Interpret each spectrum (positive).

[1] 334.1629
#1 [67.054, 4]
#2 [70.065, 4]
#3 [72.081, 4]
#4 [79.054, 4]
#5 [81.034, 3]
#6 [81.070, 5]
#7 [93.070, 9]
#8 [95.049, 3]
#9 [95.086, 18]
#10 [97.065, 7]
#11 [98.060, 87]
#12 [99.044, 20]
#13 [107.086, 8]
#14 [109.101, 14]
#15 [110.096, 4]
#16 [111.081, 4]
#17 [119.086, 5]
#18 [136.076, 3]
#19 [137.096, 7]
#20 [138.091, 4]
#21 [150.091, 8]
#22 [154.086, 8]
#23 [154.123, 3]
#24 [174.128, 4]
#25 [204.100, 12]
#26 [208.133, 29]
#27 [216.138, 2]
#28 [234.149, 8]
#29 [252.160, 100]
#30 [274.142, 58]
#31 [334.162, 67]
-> Likely formula C16H25NO5 ([M+Na]+, ion C16H25NNaO5+). Eluted at 5.8 min.
Peaks:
  m/z 334.162 C16H25NNaO5+ precursor
  m/z 274.142 C14H21NNaO3+ (C2H4O2 lost)
  m/z 252.160 C14H22NO3+ (C2H3NaO2 lost)
  m/z 234.149 C14H20NO2+ (C2H5NaO3 lost)
  m/z 208.133 C12H18NO2+ (C4H7NaO3 lost)
  m/z 204.100 C10H15NNaO2+ (C6H10O3 lost)
  m/z 174.128 C12H16N+ (C4H9NaO5 lost)
  m/z 154.086 C8H12NO2+ (C8H13NaO3 lost)
  m/z 150.091 C9H12NO+ (C7H13NaO4 lost)
  m/z 137.096 C9H13O+ (C7H12NNaO4 lost)
  m/z 119.086 C9H11+
  m/z 111.081 C7H11O+
  m/z 109.101 C8H13+
  m/z 107.086 C8H11+
  m/z 99.044 C5H7O2+
  m/z 98.060 C5H8NO+
  m/z 97.065 C6H9O+
  m/z 95.086 C7H11+
  m/z 93.070 C7H9+
  m/z 81.070 C6H9+
  m/z 79.054 C6H7+
  m/z 72.081 C4H10N+
  m/z 67.054 C5H7+

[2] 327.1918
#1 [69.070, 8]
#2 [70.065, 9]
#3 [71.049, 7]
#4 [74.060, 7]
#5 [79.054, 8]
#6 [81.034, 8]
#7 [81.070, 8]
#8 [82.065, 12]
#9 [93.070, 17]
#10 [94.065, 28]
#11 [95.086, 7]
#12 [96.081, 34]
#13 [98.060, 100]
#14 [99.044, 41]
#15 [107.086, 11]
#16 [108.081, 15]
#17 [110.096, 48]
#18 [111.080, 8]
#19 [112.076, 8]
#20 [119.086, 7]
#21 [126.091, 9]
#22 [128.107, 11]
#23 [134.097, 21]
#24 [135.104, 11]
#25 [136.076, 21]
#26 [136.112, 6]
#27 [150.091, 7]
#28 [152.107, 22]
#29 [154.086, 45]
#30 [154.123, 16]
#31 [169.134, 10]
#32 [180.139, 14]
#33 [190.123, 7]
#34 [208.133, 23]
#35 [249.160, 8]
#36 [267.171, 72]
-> Level 4: C16H26N2O5 | [M+H]+. Eluted at 5.8 min.
Peaks:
  m/z 267.171 C14H23N2O3+ (C2H4O2 lost)
  m/z 249.160 C14H21N2O2+ (C2H6O3 lost)
  m/z 208.133 C12H18NO2+ (C4H9NO3 lost)
  m/z 190.123 C12H16NO+ (C4H11NO4 lost)
  m/z 180.139 C11H18NO+ (C5H9NO4 lost)
  m/z 169.134 C9H17N2O+ (C7H10O4 lost)
  m/z 154.123 C9H16NO+ (C7H11NO4 lost)
  m/z 154.086 C8H12NO2+ (C8H15NO3 lost)
  m/z 152.107 C9H14NO+ (C7H13NO4 lost)
  m/z 150.091 C9H12NO+ (C7H15NO4 lost)
  m/z 136.112 C9H14N+ (C7H13NO5 lost)
  m/z 136.076 C8H10NO+ (C8H17NO4 lost)
  m/z 135.104 C9H13N+•
  m/z 134.097 C9H12N+ (C7H15NO5 lost)
  m/z 128.107 C7H14NO+ (C9H13NO4 lost)
  m/z 126.091 C7H12NO+
  m/z 119.086 C9H11+
  m/z 112.076 C6H10NO+
  m/z 111.080 C7H11O+
  m/z 110.096 C7H12N+
  m/z 108.081 C7H10N+
  m/z 107.086 C8H11+
  m/z 99.044 C5H7O2+
  m/z 98.060 C5H8NO+
  m/z 96.081 C6H10N+
  m/z 95.086 C7H11+
  m/z 94.065 C6H8N+
  m/z 93.070 C7H9+
  m/z 82.065 C5H8N+
  m/z 81.070 C6H9+
  m/z 81.034 C5H5O+
  m/z 79.054 C6H7+
  m/z 74.060 C3H8NO+
  m/z 71.049 C4H7O+
  m/z 70.065 C4H8N+
  m/z 69.070 C5H9+

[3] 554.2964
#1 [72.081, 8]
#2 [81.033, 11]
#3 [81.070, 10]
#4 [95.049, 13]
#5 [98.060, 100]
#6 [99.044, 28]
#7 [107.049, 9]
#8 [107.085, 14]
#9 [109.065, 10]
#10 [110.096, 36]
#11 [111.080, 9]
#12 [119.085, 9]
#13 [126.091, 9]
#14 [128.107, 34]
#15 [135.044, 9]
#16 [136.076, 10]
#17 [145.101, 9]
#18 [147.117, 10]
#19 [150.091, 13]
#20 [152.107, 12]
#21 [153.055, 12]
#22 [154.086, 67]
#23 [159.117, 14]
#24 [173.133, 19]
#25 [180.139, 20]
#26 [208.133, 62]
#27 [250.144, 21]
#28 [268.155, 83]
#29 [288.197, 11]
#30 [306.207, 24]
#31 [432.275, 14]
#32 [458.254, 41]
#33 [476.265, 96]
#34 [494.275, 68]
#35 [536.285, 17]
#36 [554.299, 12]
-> Ion formula C28H44NO10+; adduct and structure open. Eluted at 5.9 min.
Peaks:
  m/z 554.299 C28H44NO10+ precursor
  m/z 536.285 C28H42NO9+ (H2O lost)
  m/z 494.275 C26H40NO8+ (C2H4O2 lost)
  m/z 476.265 C26H38NO7+ (C2H6O3 lost)
  m/z 458.254 C26H36NO6+ (C2H8O4 lost)
  m/z 432.275 C25H38NO5+ (C3H6O5 lost)
  m/z 306.207 C18H28NO3+
  m/z 288.197 C18H26NO2+
  m/z 268.155 C14H22NO4+
  m/z 250.144 C14H20NO3+
  m/z 208.133 C12H18NO2+
  m/z 180.139 C11H18NO+
  m/z 173.133 C13H17+
  m/z 159.117 C12H15+
  m/z 154.086 C8H12NO2+
  m/z 153.055 C8H9O3+
  m/z 152.107 C9H14NO+
  m/z 150.091 C9H12NO+
  m/z 147.117 C11H15+
  m/z 145.101 C11H13+
  m/z 136.076 C8H10NO+
  m/z 135.044 C8H7O2+
  m/z 128.107 C7H14NO+
  m/z 126.091 C7H12NO+
  m/z 119.085 C9H11+
  m/z 111.080 C7H11O+
  m/z 110.096 C7H12N+
  m/z 109.065 C7H9O+
  m/z 107.085 C8H11+
  m/z 107.049 C7H7O+
  m/z 99.044 C5H7O2+
  m/z 98.060 C5H8NO+
  m/z 95.049 C6H7O+
  m/z 81.070 C6H9+
  m/z 81.033 C5H5O+
  m/z 72.081 C4H10N+

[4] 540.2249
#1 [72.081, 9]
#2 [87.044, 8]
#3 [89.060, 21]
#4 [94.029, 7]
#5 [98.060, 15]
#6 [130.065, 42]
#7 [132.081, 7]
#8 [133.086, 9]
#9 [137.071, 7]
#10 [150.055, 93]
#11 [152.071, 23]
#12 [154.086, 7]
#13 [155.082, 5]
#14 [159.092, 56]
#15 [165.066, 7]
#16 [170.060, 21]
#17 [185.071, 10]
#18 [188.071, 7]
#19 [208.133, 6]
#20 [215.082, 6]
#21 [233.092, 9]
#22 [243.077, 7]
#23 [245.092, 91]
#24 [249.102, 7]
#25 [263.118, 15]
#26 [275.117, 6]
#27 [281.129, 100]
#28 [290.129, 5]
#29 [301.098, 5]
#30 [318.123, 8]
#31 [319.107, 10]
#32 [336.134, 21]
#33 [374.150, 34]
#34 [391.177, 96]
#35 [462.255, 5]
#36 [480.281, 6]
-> Likely formula C30H29N5O5 ([M+H]+, ion C30H30N5O5+). Eluted at 5.9 min.
Peaks:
  m/z 391.177 C22H23N4O3+ (C8H7NO2 lost)
  m/z 374.150 C22H20N3O3+ (C8H10N2O2 lost)
  m/z 336.134 C19H18N3O3+
  m/z 319.107 C19H15N2O3+
  m/z 318.123 C19H16N3O2+
  m/z 301.098 C19H13N2O2+
  m/z 290.129 C18H16N3O+
  m/z 281.129 C17H17N2O2+
  m/z 275.117 C18H15N2O+
  m/z 263.118 C17H15N2O+
  m/z 249.102 C16H13N2O+
  m/z 245.092 C13H13N2O3+
  m/z 243.077 C13H11N2O3+
  m/z 233.092 C12H13N2O3+
  m/z 215.082 C12H11N2O2+
  m/z 208.133 C12H18NO2+
  m/z 188.071 C11H10NO2+
  m/z 185.071 C11H9N2O+
  m/z 170.060 C11H8NO+
  m/z 165.066 C8H9N2O2+
  m/z 159.092 C10H11N2+
  m/z 155.082 C7H11N2O2+
  m/z 154.086 C8H12NO2+
  m/z 152.071 C8H10NO2+
  m/z 150.055 C8H8NO2+
  m/z 137.071 C7H9N2O+
  m/z 132.081 C9H10N+
  m/z 130.065 C9H8N+
  m/z 98.060 C5H8NO+
  m/z 94.029 C5H4NO+
  m/z 87.044 C4H7O2+
  m/z 72.081 C4H10N+

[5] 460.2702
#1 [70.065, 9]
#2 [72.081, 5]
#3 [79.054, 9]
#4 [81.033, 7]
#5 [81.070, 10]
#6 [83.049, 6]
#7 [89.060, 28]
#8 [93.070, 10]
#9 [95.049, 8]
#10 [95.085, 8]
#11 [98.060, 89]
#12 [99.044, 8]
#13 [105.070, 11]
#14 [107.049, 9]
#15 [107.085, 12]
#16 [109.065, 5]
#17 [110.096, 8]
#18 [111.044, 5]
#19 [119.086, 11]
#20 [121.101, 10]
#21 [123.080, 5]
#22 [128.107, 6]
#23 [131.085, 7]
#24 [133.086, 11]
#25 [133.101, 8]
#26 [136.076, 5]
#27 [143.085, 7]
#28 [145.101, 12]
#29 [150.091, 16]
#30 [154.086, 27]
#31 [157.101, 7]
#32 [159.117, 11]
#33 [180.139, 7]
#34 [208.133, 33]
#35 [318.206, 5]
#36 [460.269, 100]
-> Ion formula C26H38NO6+; adduct and structure open. Eluted at 5.9 min.
Peaks:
  m/z 460.269 C26H38NO6+ precursor
  m/z 318.206 C19H28NO3+ (C7H10O3 lost)
  m/z 208.133 C12H18NO2+
  m/z 180.139 C11H18NO+
  m/z 159.117 C12H15+
  m/z 157.101 C12H13+
  m/z 154.086 C8H12NO2+
  m/z 150.091 C9H12NO+
  m/z 145.101 C11H13+
  m/z 143.085 C11H11+
  m/z 136.076 C8H10NO+
  m/z 131.085 C10H11+
  m/z 128.107 C7H14NO+
  m/z 123.080 C8H11O+
  m/z 121.101 C9H13+
  m/z 119.086 C9H11+
  m/z 111.044 C6H7O2+
  m/z 110.096 C7H12N+
  m/z 109.065 C7H9O+
  m/z 107.085 C8H11+
  m/z 107.049 C7H7O+
  m/z 105.070 C8H9+
  m/z 99.044 C5H7O2+
  m/z 98.060 C5H8NO+
  m/z 95.085 C7H11+
  m/z 95.049 C6H7O+
  m/z 93.070 C7H9+
  m/z 83.049 C5H7O+
  m/z 81.070 C6H9+
  m/z 81.033 C5H5O+
  m/z 79.054 C6H7+
  m/z 72.081 C4H10N+
  m/z 70.065 C4H8N+

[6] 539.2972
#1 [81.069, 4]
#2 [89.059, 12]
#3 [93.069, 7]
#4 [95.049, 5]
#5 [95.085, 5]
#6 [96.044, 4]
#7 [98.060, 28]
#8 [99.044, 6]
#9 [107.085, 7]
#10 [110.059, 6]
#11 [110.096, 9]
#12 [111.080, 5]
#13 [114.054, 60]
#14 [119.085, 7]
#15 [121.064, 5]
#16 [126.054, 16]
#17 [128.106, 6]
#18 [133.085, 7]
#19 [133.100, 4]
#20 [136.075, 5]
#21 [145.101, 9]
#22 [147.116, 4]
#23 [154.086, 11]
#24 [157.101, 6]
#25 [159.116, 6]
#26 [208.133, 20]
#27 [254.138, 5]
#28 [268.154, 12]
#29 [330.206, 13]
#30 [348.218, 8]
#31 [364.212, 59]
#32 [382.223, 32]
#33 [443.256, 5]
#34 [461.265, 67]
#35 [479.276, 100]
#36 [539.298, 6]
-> Ion formula C27H43N2O9+; adduct and structure open. Eluted at 5.9 min.
Peaks:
  m/z 539.298 C27H43N2O9+ precursor
  m/z 479.276 C25H39N2O7+ (C2H4O2 lost)
  m/z 461.265 C25H37N2O6+ (C2H6O3 lost)
  m/z 382.223 C20H32NO6+ (C7H11NO3 lost)
  m/z 364.212 C20H30NO5+ (C7H13NO4 lost)
  m/z 348.218 C20H30NO4+ (C7H13NO5 lost)
  m/z 330.206 C20H28NO3+
  m/z 268.154 C14H22NO4+
  m/z 254.138 C13H20NO4+
  m/z 208.133 C12H18NO2+
  m/z 159.116 C12H15+
  m/z 157.101 C12H13+
  m/z 154.086 C8H12NO2+
  m/z 147.116 C11H15+
  m/z 145.101 C11H13+
  m/z 136.075 C8H10NO+
  m/z 128.106 C7H14NO+
  m/z 126.054 C6H8NO2+
  m/z 121.064 C8H9O+
  m/z 119.085 C9H11+
  m/z 114.054 C5H8NO2+
  m/z 111.080 C7H11O+
  m/z 110.096 C7H12N+
  m/z 110.059 C6H8NO+
  m/z 107.085 C8H11+
  m/z 99.044 C5H7O2+
  m/z 98.060 C5H8NO+
  m/z 96.044 C5H6NO+
  m/z 95.085 C7H11+
  m/z 95.049 C6H7O+
  m/z 93.069 C7H9+
  m/z 89.059 C4H9O2+
  m/z 81.069 C6H9+

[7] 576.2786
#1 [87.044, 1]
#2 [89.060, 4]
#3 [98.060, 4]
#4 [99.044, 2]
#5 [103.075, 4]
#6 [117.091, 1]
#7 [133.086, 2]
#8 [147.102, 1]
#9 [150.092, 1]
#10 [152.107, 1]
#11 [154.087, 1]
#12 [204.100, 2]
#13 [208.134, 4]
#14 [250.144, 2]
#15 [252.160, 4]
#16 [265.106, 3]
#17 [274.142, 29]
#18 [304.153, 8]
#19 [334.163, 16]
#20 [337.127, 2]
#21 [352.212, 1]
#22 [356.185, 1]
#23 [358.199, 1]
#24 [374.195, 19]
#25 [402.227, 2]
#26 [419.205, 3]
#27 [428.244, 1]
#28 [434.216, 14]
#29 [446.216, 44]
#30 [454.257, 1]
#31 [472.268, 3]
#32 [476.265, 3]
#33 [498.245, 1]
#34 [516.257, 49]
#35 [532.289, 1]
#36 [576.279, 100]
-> Likely formula C28H43NO10 ([M+Na]+, ion C28H43NNaO10+). Eluted at 5.9 min.
Peaks:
  m/z 576.279 C28H43NNaO10+ precursor
  m/z 516.257 C26H39NNaO8+ (C2H4O2 lost)
  m/z 476.265 C26H38NO7+ (C2H5NaO3 lost)
  m/z 472.268 C25H39NNaO6+ (C3H4O4 lost)
  m/z 446.216 C22H33NNaO7+ (C6H10O3 lost)
  m/z 334.163 C16H25NNaO5+
  m/z 304.153 C15H23NNaO4+
  m/z 274.142 C14H21NNaO3+
  m/z 265.106 C12H18NaO5+
  m/z 252.160 C14H22NO3+
  m/z 250.144 C14H20NO3+
  m/z 208.134 C12H18NO2+
  m/z 103.075 C5H11O2+
  m/z 98.060 C5H8NO+
  m/z 89.060 C4H9O2+

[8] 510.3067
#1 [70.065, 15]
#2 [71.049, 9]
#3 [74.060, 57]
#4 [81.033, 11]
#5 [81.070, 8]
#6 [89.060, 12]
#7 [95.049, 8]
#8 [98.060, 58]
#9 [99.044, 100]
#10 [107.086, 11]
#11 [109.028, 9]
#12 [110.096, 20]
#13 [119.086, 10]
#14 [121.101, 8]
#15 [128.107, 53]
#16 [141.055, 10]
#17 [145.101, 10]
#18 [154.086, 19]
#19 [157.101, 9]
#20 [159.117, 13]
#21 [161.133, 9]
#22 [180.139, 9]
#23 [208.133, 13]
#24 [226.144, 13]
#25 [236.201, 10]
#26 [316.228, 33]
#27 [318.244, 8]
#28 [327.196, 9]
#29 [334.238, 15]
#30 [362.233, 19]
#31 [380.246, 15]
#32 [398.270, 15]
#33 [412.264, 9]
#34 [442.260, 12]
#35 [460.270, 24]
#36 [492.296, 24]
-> Ion formula C27H44NO8+; adduct and structure open. Eluted at 5.9 min.
Peaks:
  m/z 492.296 C27H42NO7+ (H2O lost)
  m/z 460.270 C26H38NO6+ (CH6O2 lost)
  m/z 442.260 C26H36NO5+ (CH8O3 lost)
  m/z 398.270 C25H36NO3+ (C2H8O5 lost)
  m/z 362.233 C21H32NO4+ (C6H12O4 lost)
  m/z 334.238 C20H32NO3+ (C7H12O5 lost)
  m/z 318.244 C20H32NO2+ (C7H12O6 lost)
  m/z 316.228 C20H30NO2+ (C7H14O6 lost)
  m/z 236.201 C15H26NO+
  m/z 226.144 C12H20NO3+
  m/z 208.133 C12H18NO2+
  m/z 180.139 C11H18NO+
  m/z 161.133 C12H17+
  m/z 159.117 C12H15+
  m/z 157.101 C12H13+
  m/z 154.086 C8H12NO2+
  m/z 145.101 C11H13+
  m/z 141.055 C7H9O3+
  m/z 128.107 C7H14NO+
  m/z 121.101 C9H13+
  m/z 119.086 C9H11+
  m/z 110.096 C7H12N+
  m/z 109.028 C6H5O2+
  m/z 107.086 C8H11+
  m/z 99.044 C5H7O2+
  m/z 98.060 C5H8NO+
  m/z 95.049 C6H7O+
  m/z 81.070 C6H9+
  m/z 81.033 C5H5O+
  m/z 74.060 C3H8NO+
  m/z 71.049 C4H7O+
  m/z 70.065 C4H8N+

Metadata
Organism or sample type: Burkholderia
Instrument: Orbitrap ID-X
Run details: extract: XAD resin; method: Orbitrap ID-X LC-MS/MS
Title: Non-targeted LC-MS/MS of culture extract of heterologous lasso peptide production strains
